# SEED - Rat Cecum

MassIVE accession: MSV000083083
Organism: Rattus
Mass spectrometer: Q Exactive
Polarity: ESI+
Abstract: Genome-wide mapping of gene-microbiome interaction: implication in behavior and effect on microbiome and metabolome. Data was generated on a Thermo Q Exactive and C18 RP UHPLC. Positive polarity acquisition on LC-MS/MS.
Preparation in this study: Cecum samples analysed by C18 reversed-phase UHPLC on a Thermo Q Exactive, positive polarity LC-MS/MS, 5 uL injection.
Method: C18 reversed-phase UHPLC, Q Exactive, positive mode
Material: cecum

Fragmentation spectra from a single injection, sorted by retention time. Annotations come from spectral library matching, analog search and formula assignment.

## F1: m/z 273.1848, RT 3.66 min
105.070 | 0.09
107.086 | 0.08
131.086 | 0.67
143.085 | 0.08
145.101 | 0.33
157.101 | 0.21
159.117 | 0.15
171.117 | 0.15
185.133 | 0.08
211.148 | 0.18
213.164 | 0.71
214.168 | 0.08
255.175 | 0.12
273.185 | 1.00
Composition C18H25O2+; not identified further.
Peak assignments: 105.070 C8H9+; 107.086 C8H11+; 131.086 C10H11+; 143.085 C11H11+; 145.101 C11H13+; 157.101 C12H13+; 159.117 C12H15+; 171.117 C13H15+; 185.133 C14H17+ loss of C4H8O2; 211.148 C16H19+ loss of C2H6O2; 213.164 C16H21+ loss of C2H4O2; 255.175 C18H23O+ loss of H2O; 273.185 precursor

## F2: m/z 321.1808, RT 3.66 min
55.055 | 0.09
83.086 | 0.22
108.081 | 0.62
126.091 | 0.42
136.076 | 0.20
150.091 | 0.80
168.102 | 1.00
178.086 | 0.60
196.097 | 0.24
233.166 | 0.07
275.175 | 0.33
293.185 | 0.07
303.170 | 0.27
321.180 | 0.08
Likely formula C17H24N2O4 ([M+H]+, ion C17H25N2O4+).
Peak assignments: 55.055 C4H7+; 83.086 C6H11+; 108.081 C7H10N+; 126.091 C7H12NO+; 136.076 C8H10NO+; 150.091 C9H12NO+; 168.102 C9H14NO2+; 178.086 C10H12NO2+; 196.097 C10H14NO3+; 233.166 C14H21N2O+ loss of C3H4O3; 275.175 C16H23N2O2+ loss of CH2O2; 293.185 C16H25N2O3+ loss of CO; 303.170 C17H23N2O3+ loss of H2O; 321.180 precursor

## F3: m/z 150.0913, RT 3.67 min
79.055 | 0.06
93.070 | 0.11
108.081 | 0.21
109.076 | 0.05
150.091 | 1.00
Likely formula C9H11NO ([M+H]+, ion C9H12NO+).
Ranked candidates for C9H11NO [M+H]+: N-(cyclohexa-2,4-dien-1-ylidenemethyl)acetamide, CC(=O)NC=C1C=CC=CC1 (0.11); 1-(5-methyl-2-azabicyclo[3.2.0]hepta-3,6-dien-2-yl)ethanone, CC(=O)N1C=CC2(C)C=CC12 (0.07); 2`-Methylacetanilide, CC(=O)Nc1ccccc1C (0.06); 3'-Methylacetanilide, CC(=O)Nc1cccc(C)c1 (0.04); 3-ethenyl-1-azabicyclo[4.2.0]oct-3-en-8-one, C=CC1=CCC2CC(=O)N2C1 (0.03); something else (0.69)
Peak assignments: 79.055 C6H7+ loss of C3H5NO; 93.070 C7H9+ loss of C2H3NO; 108.081 C7H10N+ loss of C2H2O; 150.091 precursor

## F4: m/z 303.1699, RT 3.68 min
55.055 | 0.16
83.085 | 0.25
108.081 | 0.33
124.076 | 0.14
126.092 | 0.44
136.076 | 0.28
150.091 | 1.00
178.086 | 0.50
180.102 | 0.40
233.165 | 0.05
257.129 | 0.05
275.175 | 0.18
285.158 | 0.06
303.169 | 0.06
Composition C17H23N2O3+; not identified further.
Peak assignments: 55.055 C4H7+; 83.085 C6H11+; 108.081 C7H10N+; 124.076 C7H10NO+; 126.092 C7H12NO+; 136.076 C8H10NO+; 150.091 C9H12NO+; 178.086 C10H12NO2+; 180.102 C10H14NO2+; 233.165 C14H21N2O+ loss of C3H2O2; 257.129 C15H17N2O2+ loss of C2H6O; 275.175 C16H23N2O2+ loss of CO; 303.169 precursor

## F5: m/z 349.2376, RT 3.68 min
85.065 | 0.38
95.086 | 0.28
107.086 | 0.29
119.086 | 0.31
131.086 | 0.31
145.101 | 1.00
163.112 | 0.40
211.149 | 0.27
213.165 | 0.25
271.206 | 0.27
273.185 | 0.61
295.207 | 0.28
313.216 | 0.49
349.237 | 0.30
Likely formula C21H32O4 ([M+H]+, ion C21H33O4+).
Ranked candidates for C21H32O4 [M+H]+: CC(=O)C1CCC2(O)C1(C)CCC1C34CCC(O)CC3CCC12OC4 (0.06); CC(=O)C1(O)CCC2C3CCC4CC(O)CCC4(C)C3C(=O)CC21C (0.05); Alfadolone, CC12CC(=O)C3C(CCC4CC(O)CCC43C)C1CCC2C(=O)CO (0.04); CC(=O)C1CCC2C3CCC4CC(O)C(O)CC4(C)C3C(=O)CC12C (0.03); something else (0.82)
Peak assignments: 85.065 C5H9O+; 95.086 C7H11+; 107.086 C8H11+; 119.086 C9H11+; 131.086 C10H11+; 145.101 C11H13+; 163.112 C11H15O+; 271.206 C19H27O+ loss of C2H6O3; 273.185 C18H25O2+ loss of C3H8O2; 295.207 C21H27O+ loss of 3 H2O; 313.216 C21H29O2+ loss of 2 H2O; 349.237 precursor

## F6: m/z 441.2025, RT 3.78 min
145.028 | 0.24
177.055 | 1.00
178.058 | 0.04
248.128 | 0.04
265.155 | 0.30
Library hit: Diferuloyl putrescine; C24H28N2O6; [M+H]+; COc1cc(C=CC(=O)NCCCCNC(=O)C=Cc2ccc(O)c(OC)c2)ccc1O. Belongs to Benzenoids / Phenols.
Peak assignments: 145.028 C9H5O2+; 177.055 C10H9O3+ feruloyl acylium; 248.128 C14H18NO3+ (piece *CCCCNC(=O)C=Cc1ccc(O)c(OC)c1); 265.155 C14H21N2O3+ (piece *NCCCCNC(=O)C=Cc1ccc(O)c(OC)c1)

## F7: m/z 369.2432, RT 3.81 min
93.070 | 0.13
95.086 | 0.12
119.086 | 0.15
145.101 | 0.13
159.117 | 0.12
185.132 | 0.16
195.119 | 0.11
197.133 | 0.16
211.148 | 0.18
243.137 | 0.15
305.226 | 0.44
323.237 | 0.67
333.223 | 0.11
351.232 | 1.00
No confident match or formula.

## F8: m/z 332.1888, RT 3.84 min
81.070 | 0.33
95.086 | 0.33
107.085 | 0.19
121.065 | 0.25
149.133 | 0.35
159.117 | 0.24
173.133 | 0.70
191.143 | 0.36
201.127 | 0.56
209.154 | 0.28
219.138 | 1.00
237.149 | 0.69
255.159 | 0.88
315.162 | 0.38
Composition C16H30NO4S+; not identified further.
Peak assignments: 81.070 C6H9+; 95.086 C7H11+; 107.085 C8H11+; 121.065 C8H9O+; 149.133 C11H17+; 159.117 C12H15+; 173.133 C13H17+; 191.143 C13H19O+; 201.127 C14H17O+; 209.154 C13H21O2+; 219.138 C14H19O2+; 237.149 C14H21O3+ loss of C2H9NOS; 255.159 C14H23O4+ loss of C2H7NS; 315.162 C16H27O4S+ loss of NH3

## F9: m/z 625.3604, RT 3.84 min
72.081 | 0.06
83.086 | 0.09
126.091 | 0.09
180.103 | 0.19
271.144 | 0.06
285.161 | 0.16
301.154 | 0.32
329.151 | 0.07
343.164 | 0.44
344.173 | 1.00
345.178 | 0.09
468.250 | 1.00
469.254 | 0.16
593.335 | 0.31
Likely formula C34H48N4O7 ([M+H]+, ion C34H49N4O7+). Class: Tetrapyrroles and derivatives.
Peak assignments: 72.081 C4H10N+; 83.086 C6H11+; 126.091 C7H12NO+; 271.144 C16H19N2O2+; 343.164 C19H23N2O4+; 344.173 C19H24N2O4+•; 468.250 C26H34N3O5+; 593.335 C33H45N4O6+ loss of CH4O

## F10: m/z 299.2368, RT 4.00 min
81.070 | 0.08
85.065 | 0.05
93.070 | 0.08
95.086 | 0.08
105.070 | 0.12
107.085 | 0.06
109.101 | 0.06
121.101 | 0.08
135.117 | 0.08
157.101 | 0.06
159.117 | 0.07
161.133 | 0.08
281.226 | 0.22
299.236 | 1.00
Composition C21H31O+; not identified further. Class: Steroids and steroid derivatives.
Peak assignments: 81.070 C6H9+; 85.065 C5H9O+; 93.070 C7H9+; 95.086 C7H11+; 105.070 C8H9+; 107.085 C8H11+; 109.101 C8H13+; 121.101 C9H13+; 135.117 C10H15+; 157.101 C12H13+; 159.117 C12H15+; 161.133 C12H17+; 281.226 C21H29+ loss of H2O; 299.236 precursor

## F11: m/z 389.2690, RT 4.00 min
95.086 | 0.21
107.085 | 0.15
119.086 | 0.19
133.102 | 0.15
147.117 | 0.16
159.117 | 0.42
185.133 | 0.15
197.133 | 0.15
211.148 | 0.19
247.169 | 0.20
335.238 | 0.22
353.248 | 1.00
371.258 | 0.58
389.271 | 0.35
Composition C24H37O4+; not identified further. Class: Steroids and steroid derivatives.
Peak assignments: 95.086 C7H11+; 107.085 C8H11+; 119.086 C9H11+; 133.102 C10H13+; 147.117 C11H15+; 159.117 C12H15+; 185.133 C14H17+; 197.133 C15H17+; 211.148 C16H19+; 247.169 C16H23O2+; 335.238 C24H31O+ loss of 3 H2O; 353.248 C24H33O2+ loss of 2 H2O; 371.258 C24H35O3+ loss of H2O; 389.271 precursor

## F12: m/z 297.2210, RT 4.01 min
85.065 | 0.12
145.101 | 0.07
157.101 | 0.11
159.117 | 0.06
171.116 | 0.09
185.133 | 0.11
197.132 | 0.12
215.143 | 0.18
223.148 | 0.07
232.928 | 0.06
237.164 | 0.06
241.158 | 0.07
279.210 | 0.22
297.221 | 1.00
Composition C21H29O+; not identified further.
Peak assignments: 85.065 C5H9O+; 145.101 C11H13+; 157.101 C12H13+; 159.117 C12H15+; 171.116 C13H15+; 185.133 C14H17+; 197.132 C15H17+; 215.143 C15H19O+ loss of C6H10; 223.148 C17H19+ loss of C4H10O; 237.164 C18H21+ loss of C3H8O; 241.158 C17H21O+ loss of C4H8; 279.210 C21H27+ loss of H2O; 297.221 precursor

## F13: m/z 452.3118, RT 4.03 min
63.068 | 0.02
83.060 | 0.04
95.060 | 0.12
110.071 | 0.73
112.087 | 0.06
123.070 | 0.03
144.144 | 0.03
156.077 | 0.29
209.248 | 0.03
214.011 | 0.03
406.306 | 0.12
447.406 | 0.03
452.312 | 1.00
Likely formula C24H41N3O5 ([M+H]+, ion C24H42N3O5+). Class: Carboxylic acids and derivatives.
Ranked candidates for C24H41N3O5 [M+H]+: O=C(O)CCCCCCCCCCCCCCCCC(=O)NC(Cc1cnc[nH]1)C(=O)O (in silico) (0.09); O=C(CCCCCCCC1OC1CCCCCCCCO)NC(Cc1cnc[nH]1)C(=O)O (in silico) (0.05); something else (0.86)
Peak assignments: 83.060 C4H7N2+; 95.060 C5H7N2+; 110.071 C5H8N3+; 112.087 C5H10N3+; 156.077 C6H10N3O2+; 406.306 C23H40N3O3+ loss of CH2O2; 452.312 precursor

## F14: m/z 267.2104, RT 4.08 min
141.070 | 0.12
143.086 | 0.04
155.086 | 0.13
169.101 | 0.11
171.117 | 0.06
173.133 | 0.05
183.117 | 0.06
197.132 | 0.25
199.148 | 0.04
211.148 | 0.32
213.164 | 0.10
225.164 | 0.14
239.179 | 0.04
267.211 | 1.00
Composition C20H27+; not identified further.
Peak assignments: 141.070 C11H9+; 143.086 C11H11+; 155.086 C12H11+; 169.101 C13H13+ loss of C7H14; 171.117 C13H15+ loss of C7H12; 173.133 C13H17+ loss of C7H10; 183.117 C14H15+ loss of C6H12; 197.132 C15H17+ loss of C5H10; 199.148 C15H19+ loss of C5H8; 211.148 C16H19+ loss of C4H8; 213.164 C16H21+ loss of C4H6; 225.164 C17H21+ loss of C3H6; 239.179 C18H23+ loss of C2H4; 267.211 precursor

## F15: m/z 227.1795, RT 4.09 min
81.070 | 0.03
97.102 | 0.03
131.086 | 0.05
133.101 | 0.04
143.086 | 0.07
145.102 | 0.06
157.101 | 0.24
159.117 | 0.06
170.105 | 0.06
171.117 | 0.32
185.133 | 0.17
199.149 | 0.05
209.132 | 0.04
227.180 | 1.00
Composition C17H23+; not identified further.
Ranked candidates for C17H24O [M+H-H2O]+: 1,1,4a,6-tetramethyl-3,4,9,9a-tetrahydro-2H-fluoren-9-ol, Cc1ccc2c(c1)C1(C)CCCC(C)(C)C1C2O (0.24); 1,4a,7-trimethyl-2,3,4,9,10,10a-hexahydrophenanthren-1-ol, Cc1ccc2c(c1)CCC1C(C)(O)CCCC21C (0.04); 1,4a,6-trimethyl-2,3,4,9,10,10a-hexahydrophenanthren-1-ol, Cc1ccc2c(c1)C1(C)CCCC(C)(O)C1CC2 (0.04); Cc1ccc2c(c1)CCC(C)(O)CCC1(C)CC21 (0.03); 1,1,4a,9-tetramethyl-2,3,4,9a-tetrahydrofluoren-9-ol, CC1(C)CCCC2(C)c3ccccc3C(C)(O)C12 (0.03); something else (0.62)
Peak assignments: 81.070 C6H9+; 97.102 C7H13+; 131.086 C10H11+ loss of C7H12; 133.101 C10H13+ loss of C7H10; 143.086 C11H11+ loss of C6H12; 145.102 C11H13+ loss of C6H10; 157.101 C12H13+ loss of C5H10; 159.117 C12H15+ loss of C5H8; 171.117 C13H15+ loss of C4H8; 185.133 C14H17+ loss of C3H6; 199.149 C15H19+ loss of C2H4; 227.180 precursor

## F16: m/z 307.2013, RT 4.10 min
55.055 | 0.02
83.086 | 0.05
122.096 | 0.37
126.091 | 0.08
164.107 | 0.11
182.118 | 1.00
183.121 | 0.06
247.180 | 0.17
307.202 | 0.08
Tentative composition C17H27N2O3+.
Peak assignments: 83.086 C6H11+; 122.096 C8H12N+; 126.091 C7H12NO+; 164.107 C10H14NO+; 182.118 C10H16NO2+; 247.180 C15H23N2O+ loss of C2H4O2; 307.202 precursor

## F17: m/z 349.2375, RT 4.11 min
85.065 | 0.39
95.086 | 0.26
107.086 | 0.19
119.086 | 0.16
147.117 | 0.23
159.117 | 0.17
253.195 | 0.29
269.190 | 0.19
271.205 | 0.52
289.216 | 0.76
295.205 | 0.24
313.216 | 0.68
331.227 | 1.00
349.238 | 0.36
Likely formula C21H32O4 ([M+H]+, ion C21H33O4+). Class: Steroids and steroid derivatives.
Ranked candidates for C21H32O4 [M+H]+: CC(=O)C1(O)CCC2C3CCC4CC(O)CCC4(C)C3C(=O)CC21C (0.35); CC(=O)C1CCC2C3CCC4CC(O)C(O)CC4(C)C3C(=O)CC12C (0.09); Alfadolone, CC12CC(=O)C3C(CCC4CC(O)CCC43C)C1CCC2C(=O)CO (0.08); CC(=O)C1CCC2C3CCC4CC(=O)C(O)(O)CC4(C)C3CCC12C (0.04); CC(=O)C1CCC2C3CCC4CC5(O)CCC4(C)C3(O5)C(O)CC12C (0.03); something else (0.41)
Peak assignments: 85.065 C5H9O+; 95.086 C7H11+; 107.086 C8H11+; 119.086 C9H11+; 147.117 C11H15+; 159.117 C12H15+; 253.195 C19H25+ loss of C2H8O4; 269.190 C19H25O+ loss of C2H8O3; 271.205 C19H27O+ loss of C2H6O3; 289.216 C19H29O2+ loss of C2H4O2; 295.205 C21H27O+ loss of 3 H2O; 313.216 C21H29O2+ loss of 2 H2O; 331.227 C21H31O3+ loss of H2O; 349.238 precursor

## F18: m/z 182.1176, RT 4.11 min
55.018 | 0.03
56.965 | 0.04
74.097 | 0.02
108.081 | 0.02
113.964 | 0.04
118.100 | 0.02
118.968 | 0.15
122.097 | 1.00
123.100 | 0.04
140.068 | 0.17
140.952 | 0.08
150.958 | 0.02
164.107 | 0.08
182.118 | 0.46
Likely formula C10H15NO2 ([M+H]+, ion C10H16NO2+).
Peak assignments: 122.097 C8H12N+ loss of C2H4O2; 164.107 C10H14NO+ loss of H2O; 182.118 precursor

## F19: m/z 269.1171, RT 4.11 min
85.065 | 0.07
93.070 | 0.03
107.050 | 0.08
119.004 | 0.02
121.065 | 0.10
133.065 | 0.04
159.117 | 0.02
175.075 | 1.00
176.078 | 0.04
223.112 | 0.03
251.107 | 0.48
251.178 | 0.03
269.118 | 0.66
Composition C17H17O3+; not identified further.
Peak assignments: 85.065 C5H9O+; 107.050 C7H7O+; 121.065 C8H9O+; 175.075 C11H11O2+ loss of C6H6O; 251.107 C17H15O2+ loss of H2O; 269.118 precursor

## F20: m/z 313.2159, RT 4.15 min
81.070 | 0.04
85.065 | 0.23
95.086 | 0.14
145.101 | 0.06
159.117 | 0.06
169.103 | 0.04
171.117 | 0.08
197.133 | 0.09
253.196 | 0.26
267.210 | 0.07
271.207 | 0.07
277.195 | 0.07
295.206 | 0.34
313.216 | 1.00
Composition C21H29O2+; not identified further. Class: Steroids and steroid derivatives.
Peak assignments: 81.070 C6H9+; 85.065 C5H9O+; 95.086 C7H11+; 145.101 C11H13+; 159.117 C12H15+; 171.117 C13H15+; 197.133 C15H17+; 253.196 C19H25+ loss of C2H4O2; 277.195 C21H25+ loss of 2 H2O; 295.206 C21H27O+ loss of H2O; 313.216 precursor

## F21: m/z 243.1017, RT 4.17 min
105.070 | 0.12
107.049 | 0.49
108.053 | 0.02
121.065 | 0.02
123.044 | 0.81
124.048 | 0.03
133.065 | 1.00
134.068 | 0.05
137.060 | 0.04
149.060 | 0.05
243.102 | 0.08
Putatively Equol (C15H14O3, [M+H]+): Oc1ccc(C2COc3cc(O)ccc3C2)cc1. Class: Phenylpropanoids and polyketides > Isoflavonoids.
Peak assignments: 105.070 C8H9+; 107.049 C7H7O+ hydroxybenzyl; 121.065 C8H9O+; 123.044 C7H7O2+; 133.065 C9H9O+; 137.060 C8H9O2+; 149.060 C9H9O2+ (piece *C1COc2cc(O)ccc2C1); 243.102 precursor

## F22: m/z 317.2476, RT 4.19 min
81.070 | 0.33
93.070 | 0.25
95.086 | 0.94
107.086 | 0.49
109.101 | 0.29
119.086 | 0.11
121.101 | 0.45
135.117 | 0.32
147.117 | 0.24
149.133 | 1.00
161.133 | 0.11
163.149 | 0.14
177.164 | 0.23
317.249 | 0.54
Composition C21H33O2+; not identified further.
Peak assignments: 81.070 C6H9+; 93.070 C7H9+; 95.086 C7H11+; 107.086 C8H11+; 109.101 C8H13+; 119.086 C9H11+; 121.101 C9H13+; 135.117 C10H15+; 147.117 C11H15+; 149.133 C11H17+; 161.133 C12H17+; 163.149 C12H19+; 177.164 C13H21+; 317.249 precursor

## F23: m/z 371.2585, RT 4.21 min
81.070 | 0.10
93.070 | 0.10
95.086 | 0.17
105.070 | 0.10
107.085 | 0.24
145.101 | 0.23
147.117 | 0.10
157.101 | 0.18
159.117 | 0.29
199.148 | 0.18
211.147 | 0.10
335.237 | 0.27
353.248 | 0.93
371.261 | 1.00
No annotation.

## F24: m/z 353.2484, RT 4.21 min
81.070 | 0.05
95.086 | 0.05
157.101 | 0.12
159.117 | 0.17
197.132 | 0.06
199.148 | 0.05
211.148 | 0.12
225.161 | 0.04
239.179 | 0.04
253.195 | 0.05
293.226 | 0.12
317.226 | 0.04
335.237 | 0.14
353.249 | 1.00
Composition C24H33O2+; not identified further. Class: Steroids and steroid derivatives.
Peak assignments: 81.070 C6H9+; 95.086 C7H11+; 157.101 C12H13+; 159.117 C12H15+; 197.132 C15H17+; 199.148 C15H19+; 211.148 C16H19+; 239.179 C18H23+; 253.195 C19H25+; 293.226 C22H29+ loss of C2H4O2; 317.226 C24H29+ loss of 2 H2O; 335.237 C24H31O+ loss of H2O; 353.249 precursor

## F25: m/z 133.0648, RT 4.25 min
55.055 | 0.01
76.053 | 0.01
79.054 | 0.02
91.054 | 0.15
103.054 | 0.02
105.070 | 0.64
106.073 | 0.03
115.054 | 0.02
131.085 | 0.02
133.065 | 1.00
Composition C9H9O+; not identified further.
Peak assignments: 91.054 C7H7+ loss of C2H2O; 105.070 C8H9+ loss of CO; 133.065 precursor

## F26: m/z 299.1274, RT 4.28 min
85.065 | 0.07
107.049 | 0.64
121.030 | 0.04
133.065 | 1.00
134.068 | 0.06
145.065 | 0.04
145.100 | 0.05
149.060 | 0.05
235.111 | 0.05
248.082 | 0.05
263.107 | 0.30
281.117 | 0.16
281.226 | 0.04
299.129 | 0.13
Enterolactone, C18H18O4, [M+H]+, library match (level 2). SMILES O=C1OCC(Cc2cccc(O)c2)C1Cc1cccc(O)c1 Stereochemistry is not determined.
Peak assignments: 107.049 C7H7O+ (piece *Cc1cccc(O)c1); 133.065 C9H9O+; 145.065 C10H9O+; 149.060 C9H9O2+; 235.111 C17H15O+ loss of CH2O2 + H2O; 263.107 C18H15O2+ loss of 2 H2O; 281.117 C18H17O3+ loss of H2O; 299.129 precursor

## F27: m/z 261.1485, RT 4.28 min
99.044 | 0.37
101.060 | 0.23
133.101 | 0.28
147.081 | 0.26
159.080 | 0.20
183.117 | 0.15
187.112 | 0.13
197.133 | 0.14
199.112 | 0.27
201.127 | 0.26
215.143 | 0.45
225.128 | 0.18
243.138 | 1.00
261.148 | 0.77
Likely formula C16H20O3 ([M+H]+, ion C16H21O3+).
Ranked candidates: CC(O)C=CC1C=CC(=O)C1=CCCCCCC(=O)O as [M+H-H2O]+ (0.07); CC=CCC1C=CC(=O)C1=CCC1CCCC(=O)O1 as [M+H]+ (0.05); something else (0.88)
Peak assignments: 99.044 C5H7O2+; 101.060 C5H9O2+; 133.101 C10H13+; 147.081 C10H11O+; 159.080 C11H11O+; 183.117 C14H15+ loss of C2H6O3; 187.112 C13H15O+ loss of C3H6O2; 197.133 C15H17+ loss of CH2O2 + H2O; 199.112 C14H15O+ loss of C2H6O2; 201.127 C14H17O+ loss of C2H4O2; 215.143 C15H19O+ loss of CH2O2; 225.128 C16H17O+ loss of 2 H2O; 243.138 C16H19O2+ loss of H2O; 261.148 precursor

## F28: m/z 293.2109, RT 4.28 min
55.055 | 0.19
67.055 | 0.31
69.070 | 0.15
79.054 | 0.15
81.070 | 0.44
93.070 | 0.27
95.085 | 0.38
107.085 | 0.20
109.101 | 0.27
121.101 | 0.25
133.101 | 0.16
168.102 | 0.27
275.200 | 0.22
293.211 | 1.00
Composition C18H29O3+; not identified further. Class: Fatty Acyls.
Peak assignments: 55.055 C4H7+; 67.055 C5H7+; 69.070 C5H9+; 79.054 C6H7+; 81.070 C6H9+; 93.070 C7H9+; 95.085 C7H11+; 107.085 C8H11+; 109.101 C8H13+; 121.101 C9H13+; 133.101 C10H13+; 275.200 C18H27O2+ loss of H2O; 293.211 precursor

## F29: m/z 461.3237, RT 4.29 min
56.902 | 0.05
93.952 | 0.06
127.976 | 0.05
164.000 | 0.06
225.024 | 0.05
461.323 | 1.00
Unassigned.

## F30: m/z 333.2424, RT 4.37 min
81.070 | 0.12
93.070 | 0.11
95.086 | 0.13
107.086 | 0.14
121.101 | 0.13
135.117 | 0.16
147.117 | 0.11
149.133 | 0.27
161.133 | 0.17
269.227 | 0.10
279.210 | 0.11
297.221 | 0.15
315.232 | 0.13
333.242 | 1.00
Likely formula C21H32O3 ([M+H]+, ion C21H33O3+).
Ranked candidates for C21H32O3 [M+H]+: CC12CCC3C(CCC4CC(O)CCC43C)C1CC=C2C(=O)CO (in silico) (0.10); Alfaxalone, CC(=O)C1CCC2C3CCC4CC(O)CCC4(C)C3C(=O)CC12C (0.07); CC(=O)C1=CC(O)C2C3CCC4CC(O)CCC4(C)C3CCC12C (0.06); CC(=O)C1CC2C3CCC4CC(O)CCC4(C)C3CCC2(C)C1=O (0.04); CC(=O)C12OC1CC1C3CCC4CC(O)CCC4(C)C3CCC12C (0.03); something else (0.70)
Peak assignments: 81.070 C6H9+; 93.070 C7H9+; 95.086 C7H11+; 107.086 C8H11+; 121.101 C9H13+; 135.117 C10H15+; 147.117 C11H15+; 149.133 C11H17+; 161.133 C12H17+; 269.227 C20H29+ loss of CH2O2 + H2O; 279.210 C21H27+ loss of 3 H2O; 297.221 C21H29O+ loss of 2 H2O; 315.232 C21H31O2+ loss of H2O; 333.242 precursor

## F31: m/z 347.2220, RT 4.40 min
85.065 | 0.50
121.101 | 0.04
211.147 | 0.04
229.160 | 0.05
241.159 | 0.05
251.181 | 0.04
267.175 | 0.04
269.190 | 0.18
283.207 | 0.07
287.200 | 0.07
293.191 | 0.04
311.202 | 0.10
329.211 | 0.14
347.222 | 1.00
Likely formula C21H30O4 ([M+H]+, ion C21H31O4+). Class: Steroids and steroid derivatives.
Ranked candidates for C21H30O4 [M+H]+: CC(=O)C1CCC2C3=CC(=O)C4CC(O)CCC4(C)C3C(O)CC12C (0.11); CC(=O)C1CCC2C3=CC(=O)C4CC(O)C(O)CC4(C)C3CCC12C (0.06); CC(=O)C1CCC2C3C(=O)C=C4CC(O)CCC4(C)C3C(O)CC12C (0.05); CC(=O)C1CCC2C3CC(O)C4=CC(=O)CC(O)C4(C)C3CCC12C (0.04); something else (0.74)
Peak assignments: 85.065 C5H9O+; 121.101 C9H13+; 211.147 C16H19+; 229.160 C16H21O+; 241.159 C17H21O+; 267.175 C19H23O+ loss of C2H8O3; 269.190 C19H25O+ loss of C2H6O3; 283.207 C20H27O+ loss of CH2O2 + H2O; 287.200 C19H27O2+ loss of C2H4O2; 293.191 C21H25O+ loss of 3 H2O; 311.202 C21H27O2+ loss of 2 H2O; 329.211 C21H29O3+ loss of H2O; 347.222 precursor

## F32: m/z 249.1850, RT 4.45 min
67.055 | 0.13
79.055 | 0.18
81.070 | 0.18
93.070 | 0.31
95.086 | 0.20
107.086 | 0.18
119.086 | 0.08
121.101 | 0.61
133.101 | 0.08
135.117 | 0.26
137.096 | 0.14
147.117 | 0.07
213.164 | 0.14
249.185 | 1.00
Composition C16H25O2+; not identified further.
Peak assignments: 67.055 C5H7+; 79.055 C6H7+; 81.070 C6H9+; 93.070 C7H9+; 95.086 C7H11+; 107.086 C8H11+; 119.086 C9H11+; 121.101 C9H13+; 133.101 C10H13+; 135.117 C10H15+; 137.096 C9H13O+; 147.117 C11H15+; 213.164 C16H21+ loss of 2 H2O; 249.185 precursor

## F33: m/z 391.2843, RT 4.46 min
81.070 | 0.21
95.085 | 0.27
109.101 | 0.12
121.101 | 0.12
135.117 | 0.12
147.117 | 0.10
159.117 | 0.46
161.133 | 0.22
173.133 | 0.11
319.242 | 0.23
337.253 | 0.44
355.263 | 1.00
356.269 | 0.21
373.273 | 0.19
Composition C24H39O4+; not identified further.
Peak assignments: 81.070 C6H9+; 95.085 C7H11+; 109.101 C8H13+; 121.101 C9H13+; 135.117 C10H15+; 147.117 C11H15+; 159.117 C12H15+; 161.133 C12H17+; 173.133 C13H17+; 319.242 C24H31+ loss of H8O4; 337.253 C24H33O+ loss of 3 H2O; 355.263 C24H35O2+ loss of 2 H2O; 373.273 C24H37O3+ loss of H2O
